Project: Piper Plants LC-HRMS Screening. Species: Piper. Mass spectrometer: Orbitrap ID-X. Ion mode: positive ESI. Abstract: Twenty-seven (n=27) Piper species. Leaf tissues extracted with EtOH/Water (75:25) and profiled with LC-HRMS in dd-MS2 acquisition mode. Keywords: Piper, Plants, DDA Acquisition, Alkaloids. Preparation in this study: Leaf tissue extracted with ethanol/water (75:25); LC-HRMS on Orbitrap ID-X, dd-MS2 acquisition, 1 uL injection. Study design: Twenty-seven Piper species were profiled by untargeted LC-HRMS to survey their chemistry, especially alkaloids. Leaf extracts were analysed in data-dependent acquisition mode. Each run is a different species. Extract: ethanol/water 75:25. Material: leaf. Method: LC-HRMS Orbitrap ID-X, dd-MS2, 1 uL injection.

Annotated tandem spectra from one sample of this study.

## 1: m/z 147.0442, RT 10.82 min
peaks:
- [64.9271, 5679]
- [65.0384, 1305, "C5H5+ loss of C4H2O2"]
- [91.0540, 10000, "C7H7+ loss of C2O2"]
- [105.9537, 807]
- [119.0491, 1993, "C8H7O+ loss of CO"]
- [123.9643, 352]
Annotation: The ion is C9H7O2+.

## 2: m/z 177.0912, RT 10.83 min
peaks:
- [53.9390, 991]
- [55.9343, 2861]
- [72.9372, 552]
- [79.0544, 460, "C6H7+ loss of C5H6O2"]
- [91.0541, 4287, "C7H7+ loss of C4H6O2"]
- [93.0700, 428, "C7H9+ loss of C4H4O2"]
- [94.8997, 599]
- [95.0492, 391]
- [103.0541, 1885, "C8H7+ loss of C3H6O2"]
- [105.0698, 449, "C8H9+ loss of C3H4O2"]
- [112.9101, 327]
- [115.0542, 3352, "C9H7+ loss of C2H6O2"]
- [116.0620, 523]
- [117.0698, 10000, "C9H9+ loss of C2H4O2"]
- [121.0647, 2024, "C8H9O+ loss of C3H4O"]
- [128.9505, 462]
- [131.0496, 390]
- [131.0859, 383]
- [133.0646, 562, "C9H9O+ loss of C2H4O"]
- [145.0648, 2235, "C10H9O+ loss of CH4O"]
- [177.0913, 342, "C11H13O2+ precursor"]
Annotation: The ion is C11H13O2+.

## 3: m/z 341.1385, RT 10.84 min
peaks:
- [91.0541, 491, "C7H7+"]
- [103.0540, 2032, "C8H7+"]
- [119.0491, 967, "C8H7O+"]
- [123.0440, 10000, "C7H7O2+"]
- [131.0491, 3906, "C9H7O+"]
- [133.0648, 351]
- [135.0440, 1265, "C8H7O2+"]
- [137.0598, 497, "C8H9O2+"]
- [139.0392, 330]
- [147.0441, 3464, "C9H7O2+ loss of C11H14O3"]
- [148.0519, 748]
- [149.0597, 1952, "C9H9O2+ loss of C11H12O3"]
- [154.1226, 638]
- [161.0599, 417, "C10H9O2+ loss of C10H12O3"]
- [163.0390, 839, "C9H7O3+ loss of C11H14O2"]
- [165.0545, 438, "C9H9O3+ loss of C11H12O2"]
- [221.0967, 302]
Annotation: The ion is C20H21O5+.

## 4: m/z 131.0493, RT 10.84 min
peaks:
- [71.9291, 1896]
- [72.9369, 583]
- [77.0384, 905, "C6H5+ loss of C3H2O"]
- [88.0038, 656]
- [90.9476, 346]
- [95.0490, 3823]
- [103.0540, 10000, "C8H7+ loss of CO"]
- [107.9504, 626]
- [113.9635, 363]
- [115.9640, 1252]
- [131.0490, 495, "C9H7O+ precursor"]
Annotation: The ion is C9H7O+.

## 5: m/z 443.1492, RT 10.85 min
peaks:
- [123.0439, 2373, "C7H7O2+"]
- [147.0440, 2263, "C9H7O2+"]
- [161.0596, 10000, "C10H9O2+"]
- [175.0390, 4062, "C10H7O3+"]
- [175.0754, 2607, "C11H11O2+"]
- [187.0753, 2686, "C12H11O2+"]
- [191.0855, 4475, "C15H11+"]
- [197.0595, 2861, "C13H9O2+"]
- [201.0544, 2239, "C12H9O3+"]
- [201.0908, 5903, "C13H13O2+"]
- [211.0753, 2605, "C14H11O2+"]
- [213.0911, 4724, "C14H13O2+"]
- [219.0806, 6772, "C16H11O+"]
- [223.0754, 3447, "C15H11O2+"]
- [225.0910, 2178, "C15H13O2+"]
- [227.0704, 2416, "C14H11O3+"]
- [237.0911, 6035, "C16H13O2+"]
- [251.0702, 2050, "C16H11O3+ loss of C11H12O3"]
- [253.0496, 2827, "C15H9O4+ loss of C12H14O2"]
- [265.0861, 3113, "C17H13O3+ loss of C10H10O3"]
- [333.1122, 2327, "C21H17O4+ loss of C6H6O2"]
- [402.1100, 2405, "C24H18O6+•"]
Annotation: Likely formula C27H22O6 ([M+H]+, ion C27H23O6+). Class: 2-arylbenzofuran flavonoids.
Structure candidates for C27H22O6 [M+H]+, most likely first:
  Mulberrofuran H, CC12C=C(c3c(O)cc(-c4cc5ccc(O)cc5o4)cc3O)CC(C1)c1ccc(O)cc1O2 0.60
  not listed 0.40

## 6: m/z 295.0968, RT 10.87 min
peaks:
- [91.0540, 1512, "C7H7+"]
- [95.0489, 713, "C6H7O+"]
- [103.0541, 1565, "C8H7+ loss of C10H8O4"]
- [105.0698, 2954, "C8H9+ loss of C10H6O4"]
- [107.0490, 1549, "C7H7O+ loss of C11H8O3"]
- [119.0491, 1196, "C8H7O+ loss of C10H8O3"]
- [121.0648, 654, "C8H9O+ loss of C10H6O3"]
- [123.0440, 10000, "C7H7O2+ loss of C11H8O2"]
- [131.0490, 1886, "C9H7O+ loss of C9H8O3"]
- [133.0647, 987, "C9H9O+ loss of C9H6O3"]
- [135.0441, 2551, "C8H7O2+ loss of C10H8O2"]
- [136.0523, 547]
- [147.0441, 2573, "C9H7O2+ loss of C9H8O2"]
- [148.0519, 2500, "C9H8O2+•"]
- [149.0597, 1349, "C9H9O2+ loss of C9H6O2"]
- [161.0599, 1823, "C10H9O2+ loss of C8H6O2"]
- [163.0392, 1020, "C9H7O3+ loss of C9H8O"]
- [187.0759, 818, "C12H11O2+ loss of C6H4O2"]
- [200.0839, 754]
- [227.0709, 654, "C14H11O3+ loss of C4H4O"]
- [228.0788, 868]
- [256.0738, 2170]
Annotation: The ion is C18H15O4+.
Structure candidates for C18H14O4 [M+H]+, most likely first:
  C#CCOc1ccc2c(c1)OCC1c3ccc(O)cc3OC21 (in silico) 0.08
  C#CCOc1ccc2c(c1)OC1c3ccc(O)cc3OCC21 (in silico) 0.06
  not listed 0.86

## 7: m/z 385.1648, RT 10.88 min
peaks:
- [93.0333, 1650, "C6H5O+"]
- [103.0540, 2559, "C8H7+"]
- [119.0490, 4453, "C8H7O+"]
- [123.0440, 5547, "C7H7O2+"]
- [131.0491, 4946, "C9H7O+"]
- [135.0441, 4722, "C8H7O2+"]
- [137.0598, 1543, "C8H9O2+"]
- [139.0390, 4272, "C7H7O3+"]
- [145.0647, 1659, "C10H9O+"]
- [147.0441, 10000, "C9H7O2+"]
- [147.0805, 5044, "C10H11O+"]
- [148.0519, 1849, "C9H8O2+•"]
- [149.0597, 5376, "C9H9O2+"]
- [157.0648, 1694, "C11H9O+"]
- [161.0596, 1793, "C10H9O2+"]
- [163.0390, 9194, "C9H7O3+"]
- [163.0754, 1942, "C10H11O2+"]
- [165.0549, 2720, "C9H9O3+"]
- [167.0704, 5723, "C9H11O3+"]
- [173.0600, 1852, "C11H9O2+"]
- [175.0757, 4480, "C11H11O2+"]
- [191.0702, 2603, "C11H11O3+ loss of C11H14O3"]
Annotation: The ion is C22H25O6+.

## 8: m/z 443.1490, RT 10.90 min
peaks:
- [123.0439, 5571, "C7H7O2+"]
- [147.0443, 2379, "C9H7O2+"]
- [161.0598, 10000, "C10H9O2+"]
- [175.0394, 2284, "C10H7O3+"]
- [175.0759, 1910, "C11H11O2+"]
- [187.0394, 1903, "C11H7O3+"]
- [187.0755, 1907, "C12H11O2+"]
- [191.0859, 4370, "C15H11+"]
- [197.0598, 3479, "C13H9O2+"]
- [201.0550, 2729, "C12H9O3+"]
- [201.0912, 3008, "C13H13O2+"]
- [213.0915, 2433, "C14H13O2+"]
- [219.0811, 5181, "C16H11O+"]
- [223.0762, 3083]
- [237.0919, 4529]
- [240.0789, 2030]
- [253.0504, 2847]
- [254.0579, 2141, "C15H10O4+•"]
- [265.0865, 2294, "C17H13O3+ loss of C10H10O3"]
- [333.1139, 1902]
- [356.1052, 2030, "C23H16O4+•"]
- [402.1118, 8169]
Annotation: Likely formula C27H22O6 ([M+H]+, ion C27H23O6+).
Structure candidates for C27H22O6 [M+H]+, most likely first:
  Mulberrofuran H, CC12C=C(c3c(O)cc(-c4cc5ccc(O)cc5o4)cc3O)CC(C1)c1ccc(O)cc1O2 0.60
  not listed 0.40

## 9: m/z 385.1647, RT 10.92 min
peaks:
- [97.0646, 1724, "C6H9O+"]
- [103.0541, 1714, "C8H7+"]
- [119.0490, 5273, "C8H7O+"]
- [123.0440, 5195, "C7H7O2+"]
- [131.0492, 2405, "C9H7O+"]
- [135.0441, 6616, "C8H7O2+"]
- [139.0389, 5884, "C7H7O3+"]
- [145.0648, 2712, "C10H9O+"]
- [147.0440, 10000, "C9H7O2+"]
- [147.0804, 6675, "C10H11O+"]
- [148.0518, 2954, "C9H8O2+•"]
- [149.0597, 2771, "C9H9O2+"]
- [161.0599, 2371, "C10H9O2+"]
- [163.0390, 9600, "C9H7O3+"]
- [163.0754, 1844, "C10H11O2+"]
- [167.0706, 5752, "C9H11O3+"]
- [173.0600, 1962, "C11H9O2+"]
- [175.0755, 4380, "C11H11O2+"]
- [185.0599, 1360, "C12H9O2+"]
- [191.0701, 2119, "C11H11O3+ loss of C11H14O3"]
- [201.0544, 1561, "C12H9O3+ loss of C10H16O3"]
- [237.0925, 1523]
Annotation: The ion is C22H25O6+.

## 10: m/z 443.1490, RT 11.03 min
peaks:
- [123.0440, 1609, "C7H7O2+"]
- [131.0491, 2438, "C9H7O+"]
- [147.0441, 2004, "C9H7O2+"]
- [159.0440, 2230, "C10H7O2+"]
- [161.0597, 8667, "C10H9O2+"]
- [175.0391, 10000, "C10H7O3+"]
- [191.0856, 5562, "C15H11+"]
- [197.0597, 1709, "C13H9O2+"]
- [201.0548, 2238, "C12H9O3+"]
- [213.0912, 3218, "C14H13O2+"]
- [219.0808, 8408, "C16H11O+"]
- [223.0756, 3481, "C15H11O2+"]
- [225.0912, 1852, "C15H13O2+"]
- [227.1069, 2421, "C15H15O2+"]
- [229.0499, 2101, "C13H9O4+"]
- [237.0912, 6519, "C16H13O2+"]
- [247.0755, 2098, "C17H11O2+ loss of C10H12O4"]
- [251.0705, 2432, "C16H11O3+ loss of C11H12O3"]
- [252.0417, 1625, "C15H8O4+•"]
- [253.0497, 9146, "C15H9O4+ loss of C12H14O2"]
- [265.0863, 3857, "C17H13O3+ loss of C10H10O3"]
- [331.0965, 1743, "C21H15O4+ loss of C6H8O2"]
Annotation: Likely formula C27H22O6 ([M+H]+, ion C27H23O6+).
Structure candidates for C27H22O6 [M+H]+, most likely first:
  Mulberrofuran H, CC12C=C(c3c(O)cc(-c4cc5ccc(O)cc5o4)cc3O)CC(C1)c1ccc(O)cc1O2 0.60
  not listed 0.40

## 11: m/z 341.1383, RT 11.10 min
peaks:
- [91.0541, 3479, "C7H7+"]
- [103.0540, 5718, "C8H7+"]
- [119.0490, 3994, "C8H7O+"]
- [123.0439, 7378, "C7H7O2+"]
- [131.0489, 10000, "C9H7O+"]
- [135.0439, 3447, "C8H7O2+"]
- [137.0594, 2012, "C8H9O2+"]
- [147.0440, 6343, "C9H7O2+ loss of C11H14O3"]
- [149.0598, 4927, "C9H9O2+ loss of C11H12O3"]
- [154.1226, 6475]
- [161.0595, 4478, "C10H9O2+ loss of C10H12O3"]
- [173.0597, 1786, "C11H9O2+ loss of C9H12O3"]
- [185.0601, 3110, "C12H9O2+ loss of C8H12O3"]
- [193.1012, 2251, "C15H13+ loss of C5H8O5"]
- [221.0963, 2061, "C16H13O+ loss of C4H8O4"]
- [227.0710, 3176]
- [249.0916, 1815, "C17H13O2+ loss of C3H8O3"]
- [254.0569, 2236, "C15H10O4+•"]
- [255.0656, 1881, "C15H11O4+ loss of C5H10O"]
- [271.0971, 1895, "C16H15O4+ loss of C4H6O"]
- [272.1043, 2357, "C16H16O4+•"]
- [300.1001, 7339]
Annotation: The ion is C20H21O5+.

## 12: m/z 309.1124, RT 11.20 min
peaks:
- [59.0489, 1004, "C3H7O+"]
- [93.0332, 1039, "C6H5O+"]
- [103.0540, 10000, "C8H7+"]
- [119.0489, 1191, "C8H7O+ loss of C11H10O3"]
- [131.0490, 6670, "C9H7O+ loss of C10H10O3"]
- [145.0649, 1124, "C10H9O+ loss of C9H8O3"]
- [147.0440, 1517, "C9H7O2+ loss of C10H10O2"]
- [163.0390, 1641, "C9H7O3+ loss of C10H10O"]
- [203.0852, 1466, "C16H11+ loss of C3H6O4"]
- [221.0966, 2410, "C16H13O+ loss of C3H4O3"]
- [231.0808, 2102, "C17H11O+ loss of C2H6O3"]
- [234.0678, 1912, "C16H10O2+•"]
- [248.0833, 2408, "C17H12O2+•"]
- [249.0917, 3589, "C17H13O2+ loss of C2H4O2"]
- [251.0708, 1192, "C16H11O3+ loss of C3H6O"]
- [263.0718, 984]
- [266.0930, 1226, "C17H14O3+•"]
- [276.0779, 1028, "C18H12O3+•"]
- [277.0862, 2419, "C18H13O3+ loss of CH4O"]
- [279.0654, 1826, "C17H11O4+ loss of C2H6"]
- [294.0891, 2047, "C18H14O4+•"]
- [309.1130, 2722, "C19H17O4+ precursor"]
Annotation: The ion is C19H17O4+.

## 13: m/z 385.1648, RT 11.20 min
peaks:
- [67.0542, 2371, "C5H7+"]
- [93.0334, 2012, "C6H5O+"]
- [97.0648, 2207, "C6H9O+"]
- [119.0493, 2483, "C8H7O+"]
- [121.0647, 1975, "C8H9O+"]
- [123.0440, 3567, "C7H7O2+"]
- [131.0492, 2103, "C9H7O+"]
- [135.0440, 2676, "C8H7O2+"]
- [139.0391, 6855, "C7H7O3+"]
- [147.0442, 6772, "C9H7O2+"]
- [147.0804, 2661, "C10H11O+"]
- [149.0596, 2120, "C9H9O2+"]
- [159.0442, 2186, "C10H7O2+"]
- [159.0806, 2242, "C11H11O+"]
- [161.0598, 4165, "C10H9O2+"]
- [163.0391, 7363, "C9H7O3+"]
- [163.0754, 3584, "C10H11O2+"]
- [165.0549, 4038, "C9H9O3+"]
- [167.0704, 10000, "C9H11O3+"]
- [175.0756, 4387, "C11H11O2+"]
- [187.0757, 3953, "C12H11O2+ loss of C10H14O4"]
- [191.0702, 3311, "C11H11O3+ loss of C11H14O3"]
Annotation: The ion is C22H25O6+.

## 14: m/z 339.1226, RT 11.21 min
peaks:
- [93.0335, 2308, "C6H5O+"]
- [97.0647, 2520, "C6H9O+"]
- [103.0542, 1946, "C8H7+"]
- [119.0492, 2137, "C8H7O+"]
- [121.0647, 2069, "C8H9O+"]
- [123.0440, 3940, "C7H7O2+"]
- [129.0698, 2656, "C10H9+"]
- [131.0491, 2131, "C9H7O+"]
- [139.0391, 10000, "C7H7O3+"]
- [147.0441, 6772, "C9H7O2+ loss of C11H12O3"]
- [147.0805, 2014, "C10H11O+ loss of C10H8O4"]
- [153.0547, 5010, "C8H9O3+ loss of C12H10O2"]
- [157.0647, 2449, "C11H9O+ loss of C9H10O4"]
- [159.0441, 9854, "C10H7O2+ loss of C10H12O3"]
- [159.0806, 4546, "C11H11O+ loss of C9H8O4"]
- [163.0391, 5776, "C9H7O3+ loss of C11H12O2"]
- [164.0469, 3862, "C9H8O3+•"]
- [167.0705, 6460, "C9H11O3+ loss of C11H8O2"]
- [175.0755, 4456, "C11H11O2+ loss of C9H8O3"]
- [181.0861, 6562, "C10H13O3+ loss of C10H6O2"]
- [185.0600, 1903, "C12H9O2+ loss of C8H10O3"]
- [192.0781, 2986, "C11H12O3+•"]
Annotation: The ion is C20H19O5+. Class: Isoflavonoids.

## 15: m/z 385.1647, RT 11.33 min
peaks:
- [67.0542, 1365, "C5H7+"]
- [93.0335, 1970, "C6H5O+"]
- [103.0542, 2336, "C8H7+"]
- [119.0491, 887, "C8H7O+"]
- [123.0440, 2959, "C7H7O2+"]
- [131.0491, 7866, "C9H7O+"]
- [135.0440, 1987, "C8H7O2+"]
- [137.0597, 1934, "C8H9O2+"]
- [139.0390, 6270, "C7H7O3+"]
- [147.0441, 6016, "C9H7O2+"]
- [147.0805, 1384, "C10H11O+"]
- [149.0597, 4211, "C9H9O2+"]
- [155.0338, 2949, "C7H7O4+"]
- [161.0596, 1349, "C10H9O2+"]
- [163.0390, 10000, "C9H7O3+"]
- [163.0753, 2120, "C10H11O2+"]
- [165.0547, 3569, "C9H9O3+"]
- [175.0755, 1755, "C11H11O2+"]
- [183.0653, 2374, "C9H11O4+"]
- [187.0754, 862, "C12H11O2+ loss of C10H14O4"]
- [191.0701, 4905, "C11H11O3+ loss of C11H14O3"]
- [211.0966, 3926, "C11H15O4+ loss of C11H10O2"]
Annotation: The ion is C22H25O6+.

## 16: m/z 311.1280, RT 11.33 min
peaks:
- [79.0540, 2203, "C6H7+"]
- [91.0540, 9126, "C7H7+"]
- [93.0698, 2483, "C7H9+"]
- [95.0489, 2563, "C6H7O+"]
- [103.0540, 10000, "C8H7+"]
- [105.0698, 6250, "C8H9+"]
- [107.0490, 4185, "C7H7O+"]
- [115.0544, 1891, "C9H7+ loss of C10H12O4"]
- [116.0616, 1652, "C9H8+•"]
- [119.0490, 8940, "C8H7O+ loss of C11H12O3"]
- [121.0646, 5288, "C8H9O+ loss of C11H10O3"]
- [123.0440, 3557, "C7H7O2+ loss of C12H12O2"]
- [131.0489, 4910, "C9H7O+ loss of C10H12O3"]
- [133.0646, 7749, "C9H9O+ loss of C10H10O3"]
- [134.0723, 3325, "C9H10O+•"]
- [147.0440, 3564, "C9H7O2+ loss of C10H12O2"]
- [147.0803, 1954, "C10H11O+ loss of C9H8O3"]
- [159.0797, 1830, "C11H11O+ loss of C8H8O3"]
- [161.0597, 2322, "C10H9O2+ loss of C9H10O2"]
- [209.1177, 2512]
- [227.0704, 3145, "C14H11O3+ loss of C5H8O"]
- [242.0930, 1602, "C15H14O3+•"]
Annotation: The ion is C19H19O4+.

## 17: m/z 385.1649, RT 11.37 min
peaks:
- [91.0540, 1011, "C7H7+"]
- [123.0439, 1580, "C7H7O2+"]
- [147.0441, 2311, "C9H7O2+"]
- [161.0599, 1826, "C10H9O2+"]
- [167.0853, 1680, "C13H11+"]
- [175.0391, 1742, "C10H7O3+"]
- [187.0755, 2637, "C12H11O2+ loss of C10H14O4"]
- [191.0858, 10000, "C15H11+ loss of C7H14O6"]
- [192.0937, 998]
- [197.0598, 3303, "C13H9O2+ loss of C9H16O4"]
- [201.0911, 7578, "C13H13O2+ loss of C9H12O4"]
- [210.0680, 1638, "C14H10O2+•"]
- [211.0751, 1395, "C14H11O2+ loss of C8H14O4"]
- [213.0549, 1267, "C13H9O3+ loss of C9H16O3"]
- [213.0910, 1576, "C14H13O2+ loss of C8H12O4"]
- [219.0810, 6611, "C16H11O+ loss of C6H14O5"]
- [220.0888, 1019, "C16H12O+•"]
- [221.0969, 1488]
- [223.0758, 1908, "C15H11O2+ loss of C7H14O4"]
- [237.0915, 9048, "C16H13O2+ loss of C6H12O4"]
- [238.0994, 2629, "C16H14O2+•"]
- [345.1128, 1389]
Annotation: Ion formula probably C22H25O6+.

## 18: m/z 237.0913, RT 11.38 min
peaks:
- [55.0544, 656, "C4H7+ loss of C12H6O2"]
- [67.0542, 1996, "C5H7+ loss of C11H6O2"]
- [68.9970, 1218, "C3HO2+ loss of C13H12"]
- [91.0541, 1151, "C7H7+ loss of C9H6O2"]
- [93.0331, 764, "C6H5O+ loss of C10H8O"]
- [165.0701, 1229, "C13H9+ loss of C3H4O2"]
- [166.0784, 756]
- [168.0583, 779]
- [181.1019, 881, "C14H13+ loss of C2O2"]
- [190.0778, 2017, "C15H10+•"]
- [191.0860, 10000, "C15H11+ loss of CH2O2"]
- [196.0523, 617]
- [201.1760, 510]
- [209.0963, 601, "C15H13O+ loss of CO"]
- [219.0809, 2266, "C16H11O+ loss of H2O"]
- [237.0907, 669, "C16H13O2+ precursor"]
Annotation: The ion is C16H13O2+.

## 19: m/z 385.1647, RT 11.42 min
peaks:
- [93.0333, 1720, "C6H5O+"]
- [107.0489, 1385, "C7H7O+"]
- [111.0439, 1211, "C6H7O2+"]
- [119.0490, 5444, "C8H7O+"]
- [123.0439, 2988, "C7H7O2+"]
- [131.0490, 1183, "C9H7O+"]
- [135.0440, 7329, "C8H7O2+"]
- [139.0391, 1255, "C7H7O3+"]
- [145.0648, 1492, "C10H9O+"]
- [147.0441, 5381, "C9H7O2+"]
- [147.0804, 6938, "C10H11O+"]
- [148.0519, 2844, "C9H8O2+•"]
- [149.0598, 1246, "C9H9O2+"]
- [161.0599, 1692, "C10H9O2+"]
- [163.0390, 10000, "C9H7O3+"]
- [163.0754, 1580, "C10H11O2+"]
- [173.0601, 2126, "C11H9O2+"]
- [175.0756, 2883, "C11H11O2+"]
- [176.0835, 1677, "C11H12O2+•"]
- [177.0913, 1355, "C11H13O2+"]
- [191.0703, 2197, "C11H11O3+ loss of C11H14O3"]
- [201.0550, 1656, "C12H9O3+ loss of C10H16O3"]
Annotation: The ion is C22H25O6+.

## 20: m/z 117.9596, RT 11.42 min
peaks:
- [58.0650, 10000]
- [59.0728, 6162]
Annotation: Unknown.

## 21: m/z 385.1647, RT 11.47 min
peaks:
- [93.0333, 2140, "C6H5O+"]
- [107.0488, 1560, "C7H7O+"]
- [119.0491, 6719, "C8H7O+"]
- [123.0440, 3989, "C7H7O2+"]
- [131.0490, 1571, "C9H7O+"]
- [135.0440, 7368, "C8H7O2+"]
- [139.0391, 1832, "C7H7O3+"]
- [145.0648, 2009, "C10H9O+"]
- [147.0440, 7446, "C9H7O2+"]
- [147.0805, 7290, "C10H11O+"]
- [148.0518, 2466, "C9H8O2+•"]
- [161.0598, 2113, "C10H9O2+"]
- [163.0390, 10000, "C9H7O3+"]
- [173.0599, 2384, "C11H9O2+"]
- [175.0758, 3035, "C11H11O2+"]
- [176.0837, 1833, "C11H12O2+•"]
- [177.0910, 1489, "C11H13O2+"]
- [191.0703, 2493, "C11H11O3+ loss of C11H14O3"]
- [191.0862, 1383, "C15H11+ loss of C7H14O6"]
- [199.0757, 1394, "C13H11O2+ loss of C9H14O4"]
- [201.0549, 1709, "C12H9O3+ loss of C10H16O3"]
- [237.0914, 2146, "C16H13O2+ loss of C6H12O4"]
Annotation: The ion is C22H25O6+.

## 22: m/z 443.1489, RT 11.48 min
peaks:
- [103.0544, 2111, "C8H7+"]
- [131.0494, 3865, "C9H7O+"]
- [147.0443, 2725, "C9H7O2+"]
- [161.0599, 10000, "C10H9O2+"]
- [175.0394, 4158, "C10H7O3+"]
- [175.0758, 2444, "C11H11O2+"]
- [187.0757, 2598, "C12H11O2+"]
- [191.0858, 7305, "C15H11+"]
- [197.0600, 3013, "C13H9O2+"]
- [201.0551, 2111, "C12H9O3+"]
- [201.0911, 6226, "C13H13O2+"]
- [211.0757, 3047, "C14H11O2+"]
- [213.0914, 4895, "C14H13O2+"]
- [219.0809, 8394, "C16H11O+"]
- [223.0757, 4814, "C15H11O2+"]
- [225.0915, 2798, "C15H13O2+"]
- [227.0707, 2419, "C14H11O3+"]
- [227.1071, 2412, "C15H15O2+"]
- [237.0915, 7808, "C16H13O2+"]
- [238.0993, 2203, "C16H14O2+•"]
- [253.0500, 2676, "C15H9O4+ loss of C12H14O2"]
- [265.0864, 2939, "C17H13O3+ loss of C10H10O3"]
Annotation: Likely formula C27H22O6 ([M+H]+, ion C27H23O6+).
Structure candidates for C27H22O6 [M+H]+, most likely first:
  Mulberrofuran H, CC12C=C(c3c(O)cc(-c4cc5ccc(O)cc5o4)cc3O)CC(C1)c1ccc(O)cc1O2 0.60
  not listed 0.40

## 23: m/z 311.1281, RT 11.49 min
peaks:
- [79.0540, 1714, "C6H7+"]
- [91.0541, 9292, "C7H7+"]
- [93.0697, 2627, "C7H9+"]
- [95.0490, 2013, "C6H7O+"]
- [103.0540, 10000, "C8H7+"]
- [105.0697, 5703, "C8H9+"]
- [107.0490, 6367, "C7H7O+"]
- [115.0541, 1801, "C9H7+ loss of C10H12O4"]
- [119.0490, 6641, "C8H7O+ loss of C11H12O3"]
- [121.0647, 5322, "C8H9O+ loss of C11H10O3"]
- [131.0491, 3584, "C9H7O+ loss of C10H12O3"]
- [133.0648, 6445, "C9H9O+ loss of C10H10O3"]
- [134.0726, 3284, "C9H10O+•"]
- [135.0804, 1266, "C9H11O+ loss of C10H8O3"]
- [147.0441, 2125, "C9H7O2+ loss of C10H12O2"]
- [147.0806, 1727, "C10H11O+ loss of C9H8O3"]
- [149.0598, 1194, "C9H9O2+ loss of C10H10O2"]
- [161.0598, 1159, "C10H9O2+ loss of C9H10O2"]
- [213.0549, 1849, "C13H9O3+ loss of C6H10O"]
- [227.0708, 1791, "C14H11O3+ loss of C5H8O"]
- [242.0943, 1224, "C15H14O3+•"]
- [243.0658, 1702, "C14H11O4+ loss of C5H8"]
Annotation: Likely formula C19H18O4 ([M+H]+, ion C19H19O4+).

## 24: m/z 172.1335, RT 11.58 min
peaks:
- [55.0542, 2227, "C4H7+ loss of C5H11NO2"]
- [57.0335, 319]
- [59.0491, 430, "C3H7O+ loss of C6H11NO"]
- [67.0541, 10000, "C5H7+ loss of C4H11NO2"]
- [69.0698, 345]
- [71.9292, 1609]
- [72.9371, 484]
- [81.0698, 1328, "C6H9+ loss of C3H9NO2"]
- [83.0855, 325]
- [89.9398, 988]
- [91.0542, 378]
- [95.0856, 495, "C7H11+ loss of C2H7NO2"]
- [107.9504, 1260]
- [109.1012, 1874, "C8H13+ loss of CH5NO2"]
- [130.9666, 566]
Annotation: The ion is C9H18NO2+.

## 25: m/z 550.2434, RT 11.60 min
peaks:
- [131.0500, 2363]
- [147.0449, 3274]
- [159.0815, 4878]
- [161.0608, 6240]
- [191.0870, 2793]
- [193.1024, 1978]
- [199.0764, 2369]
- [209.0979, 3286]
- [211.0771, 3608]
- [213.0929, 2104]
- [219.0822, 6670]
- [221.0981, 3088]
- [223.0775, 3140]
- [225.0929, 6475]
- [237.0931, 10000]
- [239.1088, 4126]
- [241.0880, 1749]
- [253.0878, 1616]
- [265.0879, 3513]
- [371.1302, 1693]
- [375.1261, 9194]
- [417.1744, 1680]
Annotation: Unassigned.
